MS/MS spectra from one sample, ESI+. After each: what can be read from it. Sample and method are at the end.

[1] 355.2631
1. 81.0701: 837 <C6H9+>
2. 95.0857: 682 <C7H11+>
3. 107.0857: 876 <C8H11+>
4. 109.1013: 699 <C8H13+>
5. 145.1013: 6318 <C11H13+>
6. 147.1169: 881 <C11H15+>
7. 149.1327: 2571 <C11H17+>
8. 159.1170: 867 <C12H15+ loss of C12H20O2>
9. 199.1481: 1216 <C15H19+ loss of C9H16O2>
10. 213.1641: 854 <C16H21+ loss of C8H14O2>
11. 309.2576: 10000 <C23H33+ loss of CH2O2>
12. 310.2610: 1223
13. 337.2531: 1218 <C24H33O+ loss of H2O>
14. 355.2639: 7085 <precursor>
The ion is C24H35O2+. Likely class: Steroids and steroid derivatives. Possibly formed in the source. Estimated probability 1.00. Retention 319 s.

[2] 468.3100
1. 52.8988: 165
2. 60.0812: 271
3. 86.0967: 1650 <C5H12N+>
4. 104.1071: 2103 <C5H14NO+>
5. 124.9999: 362
6. 157.8580: 195
7. 184.0736: 10000 <C5H15NO4P+>
8. 443.9697: 187
9. 468.3123: 331 <precursor>
[M+H]+ of LPC 14:0, C22H46NO7P (rule-based lipid annotation). Retention 324 s.

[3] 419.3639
1. 105.0700: 10000 <C8H9+>
2. 109.1017: 436 <C8H13+>
3. 117.0703: 3564 <C9H9+>
4. 122.0965: 506 <C8H12N+>
5. 131.0855: 3899 <C10H11+>
6. 143.0857: 588 <C11H11+>
7. 145.1014: 1071 <C11H13+>
8. 159.1175: 350
9. 201.1635: 377
10. 355.2995: 559 <C25H39O+ loss of CH8N2O>
11. 367.2993: 478
12. 384.3269: 9790 <C26H42NO+ loss of H2O + NH3>
13. 385.3305: 653
14. 401.3544: 2303 <C26H45N2O+ loss of H2O>
Likely formula C26H46N2O2 ([M+H]+, ion C26H47N2O2+). Estimated probability 0.84. Retention 325 s.

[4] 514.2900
1. 72.9366: 408
2. 86.0967: 2213 <C5H12N+>
3. 104.1071: 10000 <C5H14NO+>
4. 119.0857: 643 <C9H11+>
5. 146.9821: 2764 <C2H5NaO4P+>
6. 184.0734: 518
7. 201.1910: 437
8. 455.2163: 4497 <C21H37NaO7P+ loss of C3H9N>
[M+Na]+ of LPC 16:2, C24H46NO7P. Estimated probability 0.98. Retention 327 s.

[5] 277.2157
1. 67.0547: 1863 <C5H7+>
2. 79.0545: 2471 <C6H7+ loss of C12H22O2>
3. 81.0701: 3376 <C6H9+ loss of C12H20O2>
4. 93.0701: 3389 <C7H9+ loss of C11H20O2>
5. 95.0858: 1409 <C7H11+ loss of C11H18O2>
6. 99.0807: 776 <C6H11O+ loss of C12H18O>
7. 107.0858: 2759 <C8H11+ loss of C10H18O2>
8. 109.1015: 1669 <C8H13+ loss of C10H16O2>
9. 119.0858: 1604 <C9H11+ loss of C9H18O2>
10. 121.1015: 1641 <C9H13+ loss of C9H16O2>
11. 133.1014: 1337 <C10H13+ loss of C8H16O2>
12. 135.1170: 2290 <C10H15+ loss of C8H14O2>
13. 149.1326: 2617 <C11H17+ loss of C7H12O2>
14. 277.2167: 10000 <precursor>
The ion is C18H29O2+. Estimated probability 1.00. Retention 332 s.

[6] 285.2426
1. 57.0705: 2805 <C4H9+>
2. 71.0858: 1462 <C5H11+>
3. 85.1014: 856 <C6H13+>
4. 95.0859: 2294 <C7H11+ loss of C10H22O3>
5. 109.1014: 1005 <C8H13+ loss of C9H20O3>
6. 122.9248: 521
7. 212.7862: 601
8. 285.2430: 10000 <precursor>
The ion is C17H33O3+. Estimated probability 0.98. Retention 332 s.

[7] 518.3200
1. 60.0812: 242
2. 86.0966: 1327 <C5H12N+>
3. 104.1072: 1368 <C5H14NO+>
4. 124.9999: 576
5. 184.0736: 10000
6. 518.3242: 104 <precursor>
The ion is C24H50NNaO7P+. This ion alone may not settle the call. Estimated probability 0.96. Retention 335 s.

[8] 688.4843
1. 59.0497: 10000 <C3H7O+>
2. 70.0654: 953
3. 72.0811: 1322
4. 84.0811: 960
5. 86.0968: 3528
6. 103.0757: 990 <C5H11O2+>
7. 110.0719: 1175
8. 117.0916: 845 <C6H13O2+>
9. 120.0814: 750
10. 129.1017: 697
11. 131.0706: 9985 <C6H11O3+>
12. 281.1642: 763
13. 311.3630: 728
14. 677.9092: 685
The ion is C33H70NO13+. Likely class: Organooxygen compounds. Estimated probability 0.99. Retention 337 s.

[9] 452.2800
1. 57.0339: 772 <C3H5O+>
2. 69.0702: 1501 <C5H9+>
3. 81.0701: 2126 <C6H9+>
4. 83.0857: 812 <C6H11+>
5. 95.0858: 551 <C7H11+>
6. 104.1069: 1538
7. 121.1014: 533 <C9H13+>
8. 135.1170: 582 <C10H15+>
9. 311.2578: 10000 <C19H35O3+ loss of C2H8NO4P>
10. 312.2609: 1327
11. 335.1461: 1774
12. 411.2012: 3523
13. 429.2094: 8862
14. 430.2123: 661
Level 3: LPE 16:1 | C21H42NO7P | [M+H]+. Retention 338 s.

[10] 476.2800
1. 62.0605: 2644 <C2H8NO+>
2. 67.0547: 913 <C5H7+>
3. 79.0544: 660 <C6H7+>
4. 81.0699: 2423 <C6H9+>
5. 86.0968: 3359
6. 93.0704: 787 <C7H9+>
7. 95.0855: 2983 <C7H11+>
8. 104.1074: 1192
9. 119.0861: 696 <C9H11+>
10. 261.2203: 699
11. 304.2631: 710 <C20H34NO+ loss of C3H9O6P>
12. 334.8166: 665
13. 335.2584: 10000 <C21H35O3+ loss of C2H8NO4P>
14. 458.7316: 936
Fragments are those of a lysophosphatidylethanolamine. Mass fits LPE 18:3, C23H42NO7P, as [M+H]+. Retention 338 s.

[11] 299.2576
1. 57.0340: 2286 <C3H5O+>
2. 57.0704: 4561 <C4H9+>
3. 69.0703: 3040 <C5H9+>
4. 71.0859: 4224 <C5H11+>
5. 81.0701: 2135 <C6H9+>
6. 83.0856: 1046 <C6H11+>
7. 85.1011: 2273 <C6H13+>
8. 93.0702: 812 <C7H9+>
9. 95.0856: 3567 <C7H11+>
10. 97.1015: 881 <C7H13+>
11. 109.1013: 988 <C8H13+ loss of C10H22O3>
12. 123.1168: 981 <C9H15+ loss of C9H20O3>
13. 282.2796: 664
14. 299.2573: 10000 <precursor>
The ion is C18H35O3+. Estimated probability 1.00. Retention 339 s.

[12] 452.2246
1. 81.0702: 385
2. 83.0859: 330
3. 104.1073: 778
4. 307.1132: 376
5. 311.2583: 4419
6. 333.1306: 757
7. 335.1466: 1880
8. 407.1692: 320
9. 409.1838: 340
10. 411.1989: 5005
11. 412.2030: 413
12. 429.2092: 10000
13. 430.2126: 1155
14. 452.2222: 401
No annotation. Retention 340 s.

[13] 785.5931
1. 70.0655: 732
2. 72.0812: 772
3. 86.0966: 983
4. 95.0857: 589 <C7H11+>
5. 135.1169: 677 <C10H15+>
6. 161.1326: 581 <C12H17+>
7. 195.1380: 615 <C12H19O2+>
8. 215.1802: 1030 <C16H23+>
9. 221.1546: 645 <C14H21O2+>
10. 243.2114: 617 <C18H27+>
11. 321.2566: 712
12. 339.2680: 1368 <C24H35O+>
13. 357.2795: 10000 <C24H37O2+>
14. 358.2827: 1289
The ion is C48H81O8+. Likely class: Steroids and steroid derivatives. Estimated probability 1.00. Retention 340 s.
Structure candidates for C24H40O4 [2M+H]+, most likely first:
  Deoxycholic acid, CC(CCC(=O)O)C1CCC2C3CCC4CC(O)CCC4(C)C3CC(O)C12C 27%
  ChenoDeoxyCholic acid, CC(CCC(=O)O)C1CCC2C3C(O)CC4CC(O)CCC4(C)C3CCC12C 19%
  Hyodeoxycholic acid, CC(CCC(=O)O)C1CCC2C3CC(O)C4CC(O)CCC4(C)C3CCC12C 7%
  CC(CCC(=O)O)C1CCC2C3CCC4CC(O)CCC4(C)C3C(O)CC12C 6%
  1beta,3alpha-Dihydroxy-5beta-cholan-24-oic Acid, CC(CCC(=O)O)C1CCC2C3CCC4CC(O)CC(O)C4(C)C3CCC12C 6%
  not listed 35%

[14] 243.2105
1. 81.0701: 1212 <C6H9+ loss of C12H18>
2. 95.0857: 1672 <C7H11+ loss of C11H16>
3. 105.0700: 647 <C8H9+ loss of C10H18>
4. 107.0856: 912 <C8H11+ loss of C10H16>
5. 121.1010: 740 <C9H13+ loss of C9H14>
6. 133.1008: 900 <C10H13+ loss of C8H14>
7. 135.1171: 1346 <C10H15+ loss of C8H12>
8. 147.1171: 1508 <C11H15+ loss of C7H12>
9. 149.1330: 1036 <C11H17+ loss of C7H10>
10. 161.1325: 974 <C12H17+ loss of C6H10>
11. 173.1327: 765 <C13H17+ loss of C5H10>
12. 187.1483: 1532 <C14H19+ loss of C4H8>
13. 201.1642: 792 <C15H21+ loss of C3H6>
14. 243.2112: 10000 <precursor>
The ion is C18H27+. Estimated probability 1.00. Retention 341 s.

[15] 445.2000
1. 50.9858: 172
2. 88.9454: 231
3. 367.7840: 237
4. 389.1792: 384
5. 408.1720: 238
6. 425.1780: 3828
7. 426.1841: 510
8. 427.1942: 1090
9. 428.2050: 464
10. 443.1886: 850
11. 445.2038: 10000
Unknown. Retention 342 s.

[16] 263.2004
1. 79.0545: 3123 <C6H7+ loss of C11H20O2>
2. 81.0702: 3447 <C6H9+ loss of C11H18O2>
3. 91.0544: 2656 <C7H7+ loss of C10H20O2>
4. 93.0701: 6387 <C7H9+ loss of C10H18O2>
5. 105.0700: 4114 <C8H9+ loss of C9H18O2>
6. 107.0858: 3330 <C8H11+ loss of C9H16O2>
7. 119.0857: 5073 <C9H11+ loss of C8H16O2>
8. 121.1014: 3105 <C9H13+ loss of C8H14O2>
9. 133.1014: 5205 <C10H13+ loss of C7H14O2>
10. 147.1172: 3301 <C11H15+ loss of C6H12O2>
11. 161.1326: 2898 <C12H17+ loss of C5H10O2>
12. 203.1798: 2776 <C15H23+ loss of C2H4O2>
13. 245.1904: 2469 <C17H25O+ loss of H2O>
14. 263.2009: 10000 <precursor>
The ion is C17H27O2+. Estimated probability 1.00. Retention 342 s.

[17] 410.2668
1. 69.0703: 473 <C5H9+>
2. 81.0701: 360
3. 84.0810: 2998 <C5H10N+>
4. 95.0856: 309
5. 129.1023: 998
6. 130.0864: 791 <C6H12NO2+>
7. 147.1132: 488
8. 155.0104: 432 <C3H8O5P+>
9. 238.2532: 10000 <C16H32N+ loss of C3H9O6P>
10. 239.2566: 543
11. 256.2637: 4458 <C16H34NO+ loss of C3H7O5P>
12. 336.2316: 466 <C16H35NO4P+ loss of C3H6O2>
13. 392.2573: 1646 <C19H39NO5P+ loss of H2O>
14. 410.2666: 1802 <precursor>
[M+H]+ of LPE O-14:1, C19H40NO6P. Estimated probability 0.93. Retention 342 s.

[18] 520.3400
1. 60.0814: 400 <C3H10N+>
2. 86.0966: 1461 <C5H12N+>
3. 104.1072: 3044 <C5H14NO+>
4. 105.1105: 524
5. 125.0001: 565 <C2H6O4P+>
6. 184.0737: 10000 <C5H15NO4P+>
7. 185.0776: 707
8. 520.3370: 282 <precursor>
Lipid: LPC 18:2 (C26H50NO7P, [M+H]+). Double-bond position and branching are not determined. Retention 345 s.

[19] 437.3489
1. 60.0562: 594
2. 67.0547: 359 <C5H7+>
3. 70.0656: 2428 <C4H8N+>
4. 81.0702: 394 <C6H9+>
5. 95.0856: 427 <C7H11+>
6. 112.0871: 1328 <C5H10N3+>
7. 114.1028: 311 <C5H12N3+>
8. 115.0868: 985 <C5H11N2O+>
9. 116.0708: 1735 <C5H10NO2+>
10. 158.0928: 3582 <C6H12N3O2+>
11. 175.1193: 2025 <C6H15N4O2+>
12. 378.3010: 759 <C23H40NO3+ loss of CH5N3>
13. 420.3223: 735 <C24H42N3O3+ loss of NH3>
14. 437.3494: 10000 <precursor>
Likely formula C24H44N4O3 ([M+H]+, ion C24H45N4O3+). Estimated probability 0.99. Retention 346 s.

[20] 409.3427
1. 69.0704: 160
2. 84.0810: 10000 <C5H10N+>
3. 91.0792: 154
4. 104.1070: 146
5. 129.1018: 197
6. 130.0866: 1162 <C6H12NO2+>
7. 147.1131: 667 <C6H15N2O2+>
8. 206.8499: 182
9. 238.2538: 878 <C16H32N+ loss of C8H13NO3>
10. 239.8351: 159
11. 256.2644: 268
12. 344.8279: 157
13. 346.3122: 645 <C23H40NO+ loss of CH5NO2>
14. 409.3430: 1688 <precursor>
Likely formula C24H44N2O3 ([M+H]+, ion C24H45N2O3+). Estimated probability 0.98. Retention 350 s.

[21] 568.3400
1. 60.0811: 247
2. 79.0542: 256
3. 83.1014: 245
4. 86.0967: 2351 <C5H12N+>
5. 104.1072: 6260 <C5H14NO+>
6. 120.9666: 335
7. 125.0000: 375
8. 176.0253: 291
9. 184.0738: 10000 <C5H15NO4P+>
10. 240.1977: 319
11. 242.8009: 264
[M+H]+ of LPC 22:6, C30H50NO7P (rule-based lipid annotation). Retention 350 s.

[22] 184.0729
1. 60.0813: 1121 <C3H10N+ loss of C2H5O4P>
2. 71.0734: 134
3. 84.9598: 66
4. 86.0967: 5732 <C5H12N+ loss of H3PO4>
5. 98.9846: 176
6. 104.1069: 88
7. 113.9642: 170
8. 115.9641: 73
9. 118.9675: 443
10. 125.0001: 3958 <C2H6O4P+ loss of C3H9N>
11. 131.9747: 77
12. 132.9588: 62
13. 141.9840: 72
14. 184.0737: 10000 <precursor>
The ion is C5H15NO4P+. Possibly formed in the source. Estimated probability 1.00. Retention 354 s.

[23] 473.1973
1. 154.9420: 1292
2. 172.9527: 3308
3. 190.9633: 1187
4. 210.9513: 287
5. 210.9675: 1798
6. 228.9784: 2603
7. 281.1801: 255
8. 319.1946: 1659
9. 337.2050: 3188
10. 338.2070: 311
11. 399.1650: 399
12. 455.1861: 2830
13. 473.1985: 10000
No annotation. Retention 355 s.

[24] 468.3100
1. 59.9323: 208
2. 60.0811: 451 <C3H10N+>
3. 86.0967: 1294 <C5H12N+>
4. 104.1072: 8926 <C5H14NO+>
5. 124.1124: 234
6. 124.9996: 369
7. 184.0737: 10000 <C5H15NO4P+>
8. 192.9399: 239
9. 450.3031: 375
10. 468.3112: 1378 <precursor>
[M+H]+ of LPC 14:0, C22H46NO7P (rule-based lipid annotation). The spectrum gives chain length, not branching or attachment site. Retention 356 s.

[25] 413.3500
1. 70.0655: 2295 <C4H8N+>
2. 104.1071: 352
3. 108.9009: 289
4. 112.0869: 471 <C5H10N3+>
5. 115.0866: 461 <C5H11N2O+>
6. 116.0709: 1620 <C5H10NO2+>
7. 130.0975: 317 <C5H12N3O+>
8. 158.0929: 4036 <C6H12N3O2+>
9. 175.1196: 1990 <C6H15N4O2+>
10. 256.2650: 263 <C16H34NO+ loss of C6H11N3O2>
11. 266.8320: 262
12. 354.3016: 390 <C21H40NO3+ loss of CH5N3>
13. 396.3220: 1135 <C22H42N3O3+ loss of NH3>
14. 413.3491: 10000 <precursor>
Neutral formula C22H44N4O3 ([M+H]+); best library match C16:0 N-Acyl Arginine, SMILES N(CCCC(NC(=O)CCCCCCCCCCCCCCC)C(=O)O)=C(N)N. The spectrum does not place double bonds or branches. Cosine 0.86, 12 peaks. Retention 357 s.

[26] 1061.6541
1. 60.0812: 120
2. 81.0701: 117
3. 86.0966: 1586 <C5H12N+>
4. 95.0858: 118
5. 104.1071: 10000 <C5H14NO+>
6. 105.1105: 198
7. 146.9820: 1646 <C2H5NaO4P+>
8. 337.2743: 385
9. 483.2490: 3474
10. 484.2532: 311
11. 542.3223: 2537
12. 543.3255: 276
The ion is C52H100N2NaO14P2+. Estimated probability 0.91. Retention 358 s.

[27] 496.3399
1. 60.0813: 271
2. 86.0966: 1204 <C5H12N+>
3. 104.1071: 2184 <C5H14NO+>
4. 105.1105: 155
5. 125.0000: 540 <C2H6O4P+>
6. 184.0736: 10000 <C5H15NO4P+>
7. 185.0771: 314
8. 478.3297: 154
9. 496.3394: 335 <precursor>
Fragments are those of a lysophosphatidylcholine. Mass fits LPC 16:0, C24H50NO7P, as [M+H]+. Branching and the place of the chain on the backbone are not determined. Retention 359 s.

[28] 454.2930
1. 57.0340: 665 <C3H5O+>
2. 57.0704: 1819 <C4H9+>
3. 69.0703: 381
4. 71.0859: 1534 <C5H11+>
5. 81.0701: 666 <C6H9+>
6. 83.0859: 725 <C6H11+>
7. 85.1014: 1082 <C6H13+>
8. 95.0858: 1011 <C7H11+>
9. 97.1013: 362
10. 109.1014: 549 <C8H13+>
11. 257.2474: 377
12. 282.2794: 413 <C18H36NO+ loss of C3H9O6P>
13. 313.2738: 10000 <C19H37O3+ loss of C2H8NO4P>
14. 314.2766: 935
[M+H]+ of LPE 16:0, C21H44NO7P (rule-based lipid annotation). Retention 360 s.

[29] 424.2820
1. 58.0656: 219
2. 69.0701: 332 <C5H9+>
3. 83.0856: 304 <C6H11+>
4. 84.0810: 1199 <C5H10N+>
5. 95.0857: 270 <C7H11+>
6. 155.0106: 551 <C3H8O5P+>
7. 252.2689: 10000 <C17H34N+ loss of C3H9O6P>
8. 253.2719: 822
9. 270.2794: 4221 <C17H36NO+ loss of C3H7O5P>
10. 271.2839: 360
11. 350.2472: 531
12. 406.2722: 1707 <C20H41NO5P+ loss of H2O>
13. 407.2768: 238
14. 424.2827: 2153 <precursor>
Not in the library, but it fragments like LPE O-16:1 offset by -14.0157 = -CH2. So [M+H]+ of C20H42NO6P. Likely change: one CH2 fewer (demethylated form or lower homolog). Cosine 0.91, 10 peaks. Retention 360 s.

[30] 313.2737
1. 57.0341: 1848 <C3H5O+>
2. 57.0704: 5928 <C4H9+>
3. 67.0546: 972 <C5H7+>
4. 69.0704: 1191 <C5H9+>
5. 71.0859: 5356 <C5H11+>
6. 81.0702: 2006 <C6H9+>
7. 83.0857: 1758 <C6H11+>
8. 85.1014: 3228 <C6H13+>
9. 95.0857: 3110 <C7H11+>
10. 97.1014: 1003 <C7H13+>
11. 109.1013: 1699 <C8H13+>
12. 123.1170: 607 <C9H15+ loss of C10H22O3>
13. 257.2474: 764 <C16H33O2+ loss of C3H4O>
14. 313.2736: 10000 <precursor>
The ion is C19H37O3+. Possibly formed in the source. Estimated probability 1.00. Retention 360 s.

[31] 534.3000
1. 60.0813: 309 <C3H10N+>
2. 71.0734: 314
3. 86.0967: 4836 <C5H12N+>
4. 104.1072: 10000 <C5H14NO+>
5. 125.0001: 316
6. 162.9559: 1917
7. 184.0735: 2825
8. 393.1740: 326
9. 475.2245: 1604 <C21H41NaO6PS+ loss of C3H9N>
10. 478.3294: 537
11. 502.3304: 543
12. 503.2307: 342
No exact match. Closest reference: LPC 16:0 ([M+Na]+ 518.3217), shifted by +15.9772 (+S -O). Ion C24H50NNaO6PS+, neutral C24H50NO6PS. The formula is firmer than the structure. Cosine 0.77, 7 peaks. Retention 362 s.

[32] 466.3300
1. 60.0812: 615 <C3H10N+>
2. 62.0604: 484 <C2H8NO+>
3. 69.0701: 359
4. 81.0700: 398
5. 86.0967: 5024 <C5H12N+>
6. 95.0856: 362
7. 98.9843: 348
8. 104.1071: 10000 <C5H14NO+>
9. 125.0000: 2751 <C2H6O4P+>
10. 181.0263: 1998 <C5H10O5P+>
11. 184.0736: 3528 <C5H15NO4P+>
12. 240.0999: 1790 <C8H19NO5P+>
13. 325.2739: 1750 <C20H37O3+ loss of C3H12NO3P>
14. 466.3303: 7861 <precursor>
[M+H]+ of LPC O-15:1, C23H48NO6P. Estimated probability 0.97. Retention 362 s.

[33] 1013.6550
1. 57.0705: 663 <C4H9+>
2. 71.0859: 501 <C5H11+>
3. 85.1014: 409 <C6H13+>
4. 86.0967: 4163 <C5H12N+>
5. 95.0858: 446 <C7H11+>
6. 104.1072: 3433 <C5H14NO+>
7. 109.1015: 350
8. 146.9820: 10000 <C2H5NaO4P+>
9. 198.0896: 324
10. 313.2738: 4094
11. 459.2490: 5732
12. 460.2536: 539
13. 518.3226: 7949
14. 519.3255: 823
The ion is C48H100N2NaO14P2+. Estimated probability 0.96. Retention 364 s.

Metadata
Source: Mus musculus
Acquired on: Q Exactive
Extract: methanol-water (1:1)
Material: caecum
Method: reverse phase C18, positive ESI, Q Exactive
Dataset: ABX 3D Mouse Plates 1-16
